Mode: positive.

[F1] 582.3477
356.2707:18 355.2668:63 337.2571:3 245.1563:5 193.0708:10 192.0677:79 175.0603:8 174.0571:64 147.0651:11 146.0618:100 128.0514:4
Ion formula C34H48NO7+; adduct and structure open. This ion alone may not settle the call. It comes off at 6.2 min.
Peak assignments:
146.0618 C9H8NO+
174.0571 C10H8NO2+
192.0677 C10H10NO3+
245.1563 C16H21O2+
355.2668 C24H35O2+

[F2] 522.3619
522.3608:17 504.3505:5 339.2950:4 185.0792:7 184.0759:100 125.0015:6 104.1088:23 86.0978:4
Ion formula C26H53NO7P+; adduct and structure open. Class: Glycerophospholipids. It comes off at 6.8 min.
Peak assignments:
86.0978 C5H12N+
104.1088 C5H14NO+
125.0015 C2H6O4P+
504.3505 C26H51NO6P+ loss of H2O
522.3608 C26H53NO7P+ (precursor)

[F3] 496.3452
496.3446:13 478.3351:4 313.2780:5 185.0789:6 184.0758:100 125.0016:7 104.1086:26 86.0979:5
Ion formula C24H51NO7P+; adduct and structure open. Class: Glycerophospholipids. It comes off at 6.7 min.
Peak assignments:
86.0979 C5H12N+
104.1086 C5H14NO+
125.0016 C2H6O4P+
496.3446 C24H51NO7P+ (precursor)

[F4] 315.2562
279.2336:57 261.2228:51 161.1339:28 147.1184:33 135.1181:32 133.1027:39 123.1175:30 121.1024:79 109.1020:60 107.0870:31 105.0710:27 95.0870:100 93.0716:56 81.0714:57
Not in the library, but it fragments like 13,14-dihydro Prostaglandin F1-alpha (CCCCCC(O)CCC1C(O)CC(O)C1CCCCCCC(=O)O) offset by -44.0262 = -C2H4O. Ion C18H35O4+, neutral C18H34O4. The link is tentative. It comes off at 5.7 min.
Peak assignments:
81.0714 C6H9+
93.0716 C7H9+
95.0870 C7H11+
105.0710 C8H9+
107.0870 C8H11+
109.1020 C8H13+
121.1024 C9H13+ loss of C9H22O4
123.1175 C9H15+ loss of C9H20O4
133.1027 C10H13+ loss of C8H22O4
135.1181 C10H15+ loss of C8H20O4
147.1184 C11H15+ loss of C7H20O4
161.1339 C12H17+ loss of C6H18O4
261.2228 C18H29O+ loss of 3 H2O
279.2336 C18H31O2+ loss of 2 H2O

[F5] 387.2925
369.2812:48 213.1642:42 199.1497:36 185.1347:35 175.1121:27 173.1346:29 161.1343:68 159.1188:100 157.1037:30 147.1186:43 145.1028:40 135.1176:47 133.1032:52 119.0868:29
Ion formula C25H39O3+; adduct and structure open. Class: Steroids and steroid derivatives. It comes off at 5.7 min.
Peak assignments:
119.0868 C9H11+
133.1032 C10H13+
135.1176 C10H15+
145.1028 C11H13+
147.1186 C11H15+
157.1037 C12H13+
159.1188 C12H15+
161.1343 C12H17+
173.1346 C13H17+
175.1121 C12H15O+
185.1347 C14H17+
199.1497 C15H19+ loss of C10H20O3
213.1642 C16H21+ loss of C9H18O3
369.2812 C25H37O2+ loss of H2O

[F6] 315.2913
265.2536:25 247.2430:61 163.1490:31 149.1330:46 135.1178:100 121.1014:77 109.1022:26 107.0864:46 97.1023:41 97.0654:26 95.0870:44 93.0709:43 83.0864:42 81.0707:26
Ion C19H39O3+, likely [M+H]+ of C19H38O3; structure open. Class: Fatty Acyls. It comes off at 8.1 min.
Peak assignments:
81.0707 C6H9+
83.0864 C6H11+
93.0709 C7H9+
95.0870 C7H11+
97.0654 C6H9O+
97.1023 C7H13+
107.0864 C8H11+
109.1022 C8H13+
121.1014 C9H13+ loss of C10H26O3
135.1178 C10H15+ loss of C9H24O3
149.1330 C11H17+ loss of C8H22O3
163.1490 C12H19+ loss of C7H20O3
247.2430 C18H31+ loss of CH8O3
265.2536 C18H33O+ loss of CH6O2

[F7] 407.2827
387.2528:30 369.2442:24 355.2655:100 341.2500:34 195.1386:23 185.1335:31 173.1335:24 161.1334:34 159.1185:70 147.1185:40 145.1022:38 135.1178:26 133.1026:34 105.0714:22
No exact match. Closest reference: 1beta,3alpha,7alpha-Trihydroxy-5beta-cholan-24-oic Acid, CC(CCC(=O)O)C1CCC2C3C(O)CC4CC(O)CC(O)C4(C)C3CCC12C ([M+H-2H2O]+ 373.2737), shifted by +34.0055 (+H2O2). That gives C24H39O5+. Likely change: two hydroxyls across a double bond. The link is tentative. It comes off at 5.2 min.
Peak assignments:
105.0714 C8H9+
133.1026 C10H13+
135.1178 C10H15+
145.1022 C11H13+
147.1185 C11H15+
159.1185 C12H15+
161.1334 C12H17+
173.1335 C13H17+
185.1335 C14H17+
195.1386 C12H19O2+

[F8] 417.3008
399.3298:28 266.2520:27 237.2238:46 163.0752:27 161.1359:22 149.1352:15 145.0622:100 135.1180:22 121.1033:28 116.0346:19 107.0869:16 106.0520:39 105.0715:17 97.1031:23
Ion C21H41N2O6+, likely [M+H]+ of C21H40N2O6; structure open. It comes off at 6.4 min.
Structure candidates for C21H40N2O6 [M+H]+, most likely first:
CCCCCCCCCCCCCC(O)CC(=O)NCC(=O)NC(CO)C(=O)O (in silico), p=0.13
CC(C)CCCCCCCCCCC(O)CC(=O)NCC(=O)NC(CO)C(=O)O (in silico), p=0.07
other, p=0.80
Peak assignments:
97.1031 C7H13+
105.0715 C8H9+
106.0520 C3H8NO3+
107.0869 C8H11+
116.0346 C4H6NO3+
121.1033 C9H13+
135.1180 C10H15+
145.0622 C5H9N2O3+
149.1352 C11H17+
163.0752 C10H11O2+
237.2238 C16H29O+ loss of C5H12N2O5
266.2520 C17H32NO+ loss of C4H9NO5

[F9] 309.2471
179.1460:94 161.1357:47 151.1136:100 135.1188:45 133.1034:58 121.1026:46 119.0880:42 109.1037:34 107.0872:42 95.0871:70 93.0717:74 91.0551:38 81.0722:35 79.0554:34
Ion formula C19H33O3+; adduct and structure open. It comes off at 7.7 min.
Peak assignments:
79.0554 C6H7+
81.0722 C6H9+
91.0551 C7H7+
93.0717 C7H9+
95.0871 C7H11+
107.0872 C8H11+
109.1037 C8H13+
119.0880 C9H11+ loss of C10H22O3
121.1026 C9H13+ loss of C10H20O3
133.1034 C10H13+ loss of C9H20O3
135.1188 C10H15+ loss of C9H18O3
151.1136 C10H15O+ loss of C9H18O2
179.1460 C12H19O+ loss of C7H14O2

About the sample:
Species: Mus musculus
Acquired on: maXis
Preparation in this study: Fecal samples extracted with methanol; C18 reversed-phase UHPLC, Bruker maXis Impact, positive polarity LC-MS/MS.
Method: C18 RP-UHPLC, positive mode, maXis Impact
Material: feces
Extract: methanol
Dataset: SEED Mouse Fecal
